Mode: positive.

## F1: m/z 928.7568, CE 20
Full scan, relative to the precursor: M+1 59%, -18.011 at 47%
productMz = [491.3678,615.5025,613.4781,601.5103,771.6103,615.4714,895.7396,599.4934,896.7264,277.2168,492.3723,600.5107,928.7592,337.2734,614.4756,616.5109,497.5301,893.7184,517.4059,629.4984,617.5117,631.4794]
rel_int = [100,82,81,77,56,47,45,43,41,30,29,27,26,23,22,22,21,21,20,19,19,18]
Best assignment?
Peaks explained: 771.6103 C48H83O7+, 491.3678 C37H47+, 277.2168 C18H29O2+. Composition C57H102NO8+; not identified further. Likely class: Glycerolipids. (p = 0.94). Observed at 370 s.

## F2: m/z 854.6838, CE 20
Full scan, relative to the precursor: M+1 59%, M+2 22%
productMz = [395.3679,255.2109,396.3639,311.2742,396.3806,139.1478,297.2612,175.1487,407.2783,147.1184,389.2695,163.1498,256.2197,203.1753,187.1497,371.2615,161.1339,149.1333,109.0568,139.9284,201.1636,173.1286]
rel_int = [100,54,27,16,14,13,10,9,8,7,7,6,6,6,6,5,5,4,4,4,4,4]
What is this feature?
Main product ions: 396.3639 C28H46N+, 395.3679 C29H47+, 311.2742 C23H35+, 255.2109 C19H27+. Composition C53H92NO7+; not identified further. Likely class: Steroids and steroid derivatives. (p = 0.96). Observed at 364 s.

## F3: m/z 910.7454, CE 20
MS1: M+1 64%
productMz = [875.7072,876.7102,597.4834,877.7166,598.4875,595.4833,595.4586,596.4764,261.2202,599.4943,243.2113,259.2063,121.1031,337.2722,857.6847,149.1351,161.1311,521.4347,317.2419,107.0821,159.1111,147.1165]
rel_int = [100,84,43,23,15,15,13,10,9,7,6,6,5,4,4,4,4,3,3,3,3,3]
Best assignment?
Fragments: 876.7102 C56H94NO6+, 875.7072 C57H95O6+, 595.4586 C35H63O7+, 261.2202 C18H29O+, 259.2063 C18H27O+, 243.2113 C18H27+. Composition C57H100NO7+; not identified further. Likely class: Glycerolipids. (p = 0.99). Observed at 381 s.

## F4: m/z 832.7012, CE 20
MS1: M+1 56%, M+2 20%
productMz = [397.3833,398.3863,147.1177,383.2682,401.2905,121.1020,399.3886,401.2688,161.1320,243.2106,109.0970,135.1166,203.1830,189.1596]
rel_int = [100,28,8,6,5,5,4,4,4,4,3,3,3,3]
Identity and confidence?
Peaks explained: 397.3833 C29H49+, 147.1177 C11H15+. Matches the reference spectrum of Sitoindoside I. Formula C51H90O7, ion [M+NH4]+, structure CCCCCCCCCCCCCCCC(=O)OCC1OC(OC2CCC3(C)C(=CCC4C3CCC3(C)C(C(C)CCC(CC)C(C)C)CCC43)C2)C(O)C(O)C1O. Branching and double-bond position are not determined by this spectrum. Belongs to Lipids and lipid-like molecules / Steroids and steroid derivatives. Observed at 384 s.

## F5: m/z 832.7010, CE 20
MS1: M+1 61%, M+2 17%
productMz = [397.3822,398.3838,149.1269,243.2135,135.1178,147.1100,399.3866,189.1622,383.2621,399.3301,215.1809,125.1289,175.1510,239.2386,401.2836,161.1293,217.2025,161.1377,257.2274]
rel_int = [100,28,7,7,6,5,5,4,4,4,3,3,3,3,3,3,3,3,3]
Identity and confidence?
Fragment formulas: 401.2836 C29H37O+, 397.3822 C29H49+, 257.2274 C19H29+, 135.1178 C10H15+. Level 2: Sitoindoside I | C51H90O7 | [M+NH4]+ | CCCCCCCCCCCCCCCC(=O)OCC1OC(OC2CCC3(C)C(=CCC4C3CCC3(C)C(C(C)CCC(CC)C(C)C)CCC43)C2)C(O)C(O)C1O Chain isomers are possible. Compound class: Lipids and lipid-like molecules / Steroids and steroid derivatives. Observed at 383 s.

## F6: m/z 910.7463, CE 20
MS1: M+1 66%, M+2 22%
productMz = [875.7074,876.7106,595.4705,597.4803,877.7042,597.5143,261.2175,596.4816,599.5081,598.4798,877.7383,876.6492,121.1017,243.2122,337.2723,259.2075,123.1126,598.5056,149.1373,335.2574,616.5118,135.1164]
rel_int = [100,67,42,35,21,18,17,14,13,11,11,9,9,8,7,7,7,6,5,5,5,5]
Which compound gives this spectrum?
Main product ions: 876.7106 C56H94NO6+, 875.7074 C57H95O6+, 595.4705 C39H63O4+. Composition C57H100NO7+; not identified further. Likely class: Glycerolipids. (p = 0.99). Observed at 378 s.

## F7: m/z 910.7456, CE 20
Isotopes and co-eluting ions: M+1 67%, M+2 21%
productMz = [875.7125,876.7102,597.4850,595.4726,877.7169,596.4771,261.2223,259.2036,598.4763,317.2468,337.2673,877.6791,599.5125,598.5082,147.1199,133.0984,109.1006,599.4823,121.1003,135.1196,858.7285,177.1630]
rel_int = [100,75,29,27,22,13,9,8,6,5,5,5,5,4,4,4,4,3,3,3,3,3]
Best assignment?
Fragment formulas: 876.7102 C56H94NO6+, 875.7125 C57H95O6+, 597.4850 C39H65O4+, 595.4726 C39H63O4+. Composition C57H100NO7+; not identified further. Likely class: Glycerolipids. (p = 0.99). Observed at 382 s.

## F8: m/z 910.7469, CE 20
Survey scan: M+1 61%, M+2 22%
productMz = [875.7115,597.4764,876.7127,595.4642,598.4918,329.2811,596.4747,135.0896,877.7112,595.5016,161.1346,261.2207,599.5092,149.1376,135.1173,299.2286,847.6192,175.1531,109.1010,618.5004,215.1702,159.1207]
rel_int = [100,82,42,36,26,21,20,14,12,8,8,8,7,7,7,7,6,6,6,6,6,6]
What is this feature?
Main product ions: 875.7115 C57H95O6+, 261.2207 C18H29O+, 135.1173 C10H15+, 109.1010 C8H13+. Composition C57H100NO7+; not identified further. Likely class: Glycerolipids. (p = 0.99). Observed at 376 s.

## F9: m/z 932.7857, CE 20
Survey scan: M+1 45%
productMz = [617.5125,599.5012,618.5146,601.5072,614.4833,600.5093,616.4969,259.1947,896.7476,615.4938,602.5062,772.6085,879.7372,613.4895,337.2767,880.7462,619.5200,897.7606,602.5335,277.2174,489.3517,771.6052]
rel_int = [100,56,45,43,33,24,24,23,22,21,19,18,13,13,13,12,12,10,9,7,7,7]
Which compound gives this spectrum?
Assigned ions: 617.5125 C39H69O5+, 599.5012 C39H67O4+. Composition C57H106NO8+; not identified further. Likely class: Glycerolipids. (p = 0.93). Observed at 376 s.

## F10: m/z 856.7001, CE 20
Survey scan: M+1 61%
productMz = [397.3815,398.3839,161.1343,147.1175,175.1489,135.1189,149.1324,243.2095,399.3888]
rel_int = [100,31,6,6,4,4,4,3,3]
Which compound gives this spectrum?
Fragment formulas: 397.3815 C29H49+, 175.1489 C13H19+, 147.1175 C11H15+. *OCC1OC(OC2CCC3(C)C(=CCC4C3CCC3(C)C(C(C)CCC(CC)C(C)C)CCC43)C2)C(O)C(O)C1O with * = one 18:2 acyl chain, C53H90O7, [M+NH4]+ (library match). Double-bond position and branching are not determined. Observed at 372 s.

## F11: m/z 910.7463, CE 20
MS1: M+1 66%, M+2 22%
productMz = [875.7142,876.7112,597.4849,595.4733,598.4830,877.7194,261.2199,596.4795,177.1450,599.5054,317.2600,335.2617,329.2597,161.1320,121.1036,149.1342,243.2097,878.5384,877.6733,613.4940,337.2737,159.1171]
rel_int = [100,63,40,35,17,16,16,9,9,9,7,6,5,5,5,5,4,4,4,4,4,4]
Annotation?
Composition C57H100NO7+; not identified further. Likely class: Glycerolipids. (p = 0.99). Observed at 379 s.

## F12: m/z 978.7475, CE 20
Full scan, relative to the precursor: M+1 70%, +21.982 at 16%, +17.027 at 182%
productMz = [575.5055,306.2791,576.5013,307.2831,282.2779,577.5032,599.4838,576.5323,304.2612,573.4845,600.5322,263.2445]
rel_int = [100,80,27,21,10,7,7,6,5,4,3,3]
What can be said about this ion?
Main product ions: 576.5013 C36H66NO4+, 575.5055 C37H67O4+, 306.2791 C20H36NO+. C57H105NO9P+; most likely C57H104NO9P as [M+H]+. No structure assigned. Likely class: Glycerophospholipids. (p = 0.97). Observed at 358 s.
Possible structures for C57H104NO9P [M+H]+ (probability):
- CCCCCC=CCC=CCCCCCCCC(=O)NCCOP(=O)(O)OCC(COC(=O)CCCCCCCCCCCCCCC)OC(=O)CCCCCCCC=CCC=CCCCCC 0.45
- CCCCCC=CCC=CCCCCCCCC(=O)NCCOP(=O)(O)OCC(COC(=O)CCCCCCCC=CCC=CCCCCC)OC(=O)CCCCCCCCCCCCCCC 0.25
- not listed 0.30

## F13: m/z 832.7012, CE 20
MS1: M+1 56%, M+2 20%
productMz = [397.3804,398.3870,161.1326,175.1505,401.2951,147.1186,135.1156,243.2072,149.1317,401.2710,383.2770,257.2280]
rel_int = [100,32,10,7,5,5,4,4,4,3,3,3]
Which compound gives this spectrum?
Assigned ions: 397.3804 C29H49+, 383.2770 C22H39O5+, 257.2280 C19H29+, 161.1326 C12H17+, 149.1317 C11H17+. Neutral formula C51H90O7 ([M+NH4]+); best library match Sitoindoside I, SMILES CCCCCCCCCCCCCCCC(=O)OCC1OC(OC2CCC3(C)C(=CCC4C3CCC3(C)C(C(C)CCC(CC)C(C)C)CCC43)C2)C(O)C(O)C1O. Chain isomers are possible. (Steroids and steroid derivatives). Observed at 384 s.

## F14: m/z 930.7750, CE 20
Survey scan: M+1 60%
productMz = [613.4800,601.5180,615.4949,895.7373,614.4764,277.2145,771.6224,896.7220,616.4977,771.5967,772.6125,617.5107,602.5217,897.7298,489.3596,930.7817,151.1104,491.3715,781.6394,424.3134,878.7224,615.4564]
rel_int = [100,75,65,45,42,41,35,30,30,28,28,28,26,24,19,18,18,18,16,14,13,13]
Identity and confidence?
Fragments: 613.4800 C39H65O5+, 601.5180 C39H69O4+. Composition C57H104NO8+; not identified further. Likely class: Glycerolipids. (p = 0.98). Observed at 375 s.

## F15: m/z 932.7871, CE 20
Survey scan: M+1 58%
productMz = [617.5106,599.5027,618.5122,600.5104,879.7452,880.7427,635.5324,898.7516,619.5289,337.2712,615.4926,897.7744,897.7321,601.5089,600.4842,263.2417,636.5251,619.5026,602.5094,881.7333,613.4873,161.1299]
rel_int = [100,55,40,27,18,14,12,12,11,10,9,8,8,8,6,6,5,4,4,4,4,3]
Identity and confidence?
Peaks explained: 898.7516 C56H100NO7+, 880.7427 C56H98NO6+, 879.7452 C57H99O6+, 619.5289 C39H71O5+, 617.5106 C39H69O5+, 599.5027 C39H67O4+. Composition C57H106NO8+; not identified further. Likely class: Glycerolipids. (p = 0.93). Observed at 378 s.

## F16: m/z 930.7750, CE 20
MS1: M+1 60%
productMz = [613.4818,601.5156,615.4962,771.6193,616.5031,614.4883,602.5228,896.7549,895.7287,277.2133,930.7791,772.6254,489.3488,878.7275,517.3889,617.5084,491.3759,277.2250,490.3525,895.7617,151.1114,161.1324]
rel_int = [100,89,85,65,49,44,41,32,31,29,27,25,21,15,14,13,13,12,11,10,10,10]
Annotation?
Main product ions: 878.7275 C56H96NO6+, 615.4962 C39H67O5+, 613.4818 C39H65O5+, 601.5156 C39H69O4+, 517.3889 C32H53O5+, 489.3488 C37H45+. Composition C57H104NO8+; not identified further. Likely class: Glycerolipids. (p = 0.98). Observed at 374 s.

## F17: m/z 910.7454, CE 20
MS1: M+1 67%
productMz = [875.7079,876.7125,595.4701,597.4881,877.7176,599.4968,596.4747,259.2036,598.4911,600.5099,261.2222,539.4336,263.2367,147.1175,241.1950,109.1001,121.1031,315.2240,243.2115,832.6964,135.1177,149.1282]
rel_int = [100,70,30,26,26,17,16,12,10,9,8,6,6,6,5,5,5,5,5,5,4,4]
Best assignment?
Main product ions: 876.7125 C56H94NO6+, 875.7079 C57H95O6+, 597.4881 C39H65O4+, 595.4701 C39H63O4+, 263.2367 C18H31O+, 261.2222 C18H29O+. Composition C57H100NO7+; not identified further. Likely class: Glycerolipids. (p = 0.99). Observed at 385 s.

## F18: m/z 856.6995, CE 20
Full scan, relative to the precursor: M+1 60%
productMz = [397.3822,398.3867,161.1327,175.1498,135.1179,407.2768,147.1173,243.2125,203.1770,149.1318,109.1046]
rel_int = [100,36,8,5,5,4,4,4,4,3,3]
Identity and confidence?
Peaks explained: 407.2768 C24H39O5+, 397.3822 C29H49+, 161.1327 C12H17+, 149.1318 C11H17+, 147.1173 C11H15+, 135.1179 C10H15+. [M+NH4]+ of *OCC1OC(OC2CCC3(C)C(=CCC4C3CCC3(C)C(C(C)CCC(CC)C(C)C)CCC43)C2)C(O)C(O)C1O with * = one 18:2 acyl chain, C53H90O7; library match, given at the level the spectrum supports. The chain is known only by its carbons and double bonds. Observed at 374 s.

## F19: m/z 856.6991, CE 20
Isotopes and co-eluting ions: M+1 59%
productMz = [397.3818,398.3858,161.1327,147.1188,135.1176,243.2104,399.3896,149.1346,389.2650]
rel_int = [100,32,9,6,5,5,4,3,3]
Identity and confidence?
Fragments: 397.3818 C29H49+, 161.1327 C12H17+, 135.1176 C10H15+. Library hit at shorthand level: *OCC1OC(OC2CCC3(C)C(=CCC4C3CCC3(C)C(C(C)CCC(CC)C(C)C)CCC43)C2)C(O)C(O)C1O with * = one 18:2 acyl chain | C53H90O7 | [M+NH4]+. Double-bond position and branching are not determined. Observed at 370 s.

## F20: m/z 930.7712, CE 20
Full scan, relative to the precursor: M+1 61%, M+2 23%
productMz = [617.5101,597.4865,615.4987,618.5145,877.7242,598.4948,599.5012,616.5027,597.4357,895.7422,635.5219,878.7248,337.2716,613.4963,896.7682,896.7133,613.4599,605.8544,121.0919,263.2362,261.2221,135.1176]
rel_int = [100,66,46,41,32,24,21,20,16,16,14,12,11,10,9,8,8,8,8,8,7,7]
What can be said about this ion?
Fragment formulas: 877.7242 C57H97O6+, 617.5101 C39H69O5+, 615.4987 C39H67O5+, 597.4865 C39H65O4+. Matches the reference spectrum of TG 54:5;O2: C57H100O8, ion [M+NH4]+. Compound class: triacylglycerol. Observed at 361 s.

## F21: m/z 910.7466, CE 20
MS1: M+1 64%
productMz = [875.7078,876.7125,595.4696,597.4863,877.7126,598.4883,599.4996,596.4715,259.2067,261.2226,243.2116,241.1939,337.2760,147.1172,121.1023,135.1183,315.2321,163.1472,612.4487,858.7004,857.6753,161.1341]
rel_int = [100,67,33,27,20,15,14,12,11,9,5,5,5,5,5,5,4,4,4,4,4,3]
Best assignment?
Fragments: 876.7125 C56H94NO6+, 875.7078 C57H95O6+. Composition C57H100NO7+; not identified further. Likely class: Glycerolipids. (p = 0.99). Observed at 384 s.

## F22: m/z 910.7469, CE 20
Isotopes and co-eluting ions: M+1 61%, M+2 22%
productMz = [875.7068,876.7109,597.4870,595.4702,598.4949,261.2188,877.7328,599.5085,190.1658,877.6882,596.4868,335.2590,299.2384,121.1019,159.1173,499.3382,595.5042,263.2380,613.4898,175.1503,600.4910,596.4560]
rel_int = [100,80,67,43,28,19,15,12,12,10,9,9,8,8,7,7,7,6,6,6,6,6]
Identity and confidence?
Fragment formulas: 876.7109 C56H94NO6+, 875.7068 C57H95O6+, 597.4870 C39H65O4+. Composition C57H100NO7+; not identified further. Likely class: Glycerolipids. (p = 0.99). Observed at 377 s.

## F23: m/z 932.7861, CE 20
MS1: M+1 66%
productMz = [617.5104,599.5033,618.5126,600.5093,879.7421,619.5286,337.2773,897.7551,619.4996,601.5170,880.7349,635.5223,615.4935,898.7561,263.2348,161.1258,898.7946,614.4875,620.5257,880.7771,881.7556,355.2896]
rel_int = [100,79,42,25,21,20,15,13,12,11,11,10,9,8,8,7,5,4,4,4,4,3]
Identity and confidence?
Main product ions: 879.7421 C57H99O6+, 619.5286 C39H71O5+, 617.5104 C39H69O5+, 599.5033 C39H67O4+. Composition C57H106NO8+; not identified further. Likely class: Glycerolipids. (p = 0.93). Observed at 380 s.

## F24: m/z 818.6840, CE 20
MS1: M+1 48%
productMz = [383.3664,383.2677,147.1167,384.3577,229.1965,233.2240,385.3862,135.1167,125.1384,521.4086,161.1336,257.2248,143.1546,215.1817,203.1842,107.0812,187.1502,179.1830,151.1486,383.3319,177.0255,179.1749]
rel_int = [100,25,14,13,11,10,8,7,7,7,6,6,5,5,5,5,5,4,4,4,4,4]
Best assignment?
Fragments: 383.3664 C28H47+, 147.1167 C11H15+. Composition C50H92NO7+; not identified further. Likely class: Steroids and steroid derivatives. (p = 0.97). Observed at 379 s.

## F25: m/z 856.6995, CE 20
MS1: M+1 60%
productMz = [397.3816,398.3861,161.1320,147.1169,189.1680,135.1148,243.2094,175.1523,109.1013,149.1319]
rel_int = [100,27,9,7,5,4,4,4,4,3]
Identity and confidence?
Peaks explained: 397.3816 C29H49+, 161.1320 C12H17+, 147.1169 C11H15+. [M+NH4]+ of C53H90O7. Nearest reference: *OCC1OC(OC2CCC3(C)C(=CCC4C3CCC3(C)C(C(C)CCC(CC)C(C)C)CCC43)C2)C(O)C(O)C1O with * = one 18:2 acyl chain; the fit is partial. The chain is known only by its carbons and double bonds. Observed at 374 s.

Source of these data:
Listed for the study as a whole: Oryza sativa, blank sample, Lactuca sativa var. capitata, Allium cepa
Mass spectrometer: Waters Xevo G2 Q-Tof
This injection: tissue: seed; cultivar: Tanbaguro; organism: Glycine max
Dataset: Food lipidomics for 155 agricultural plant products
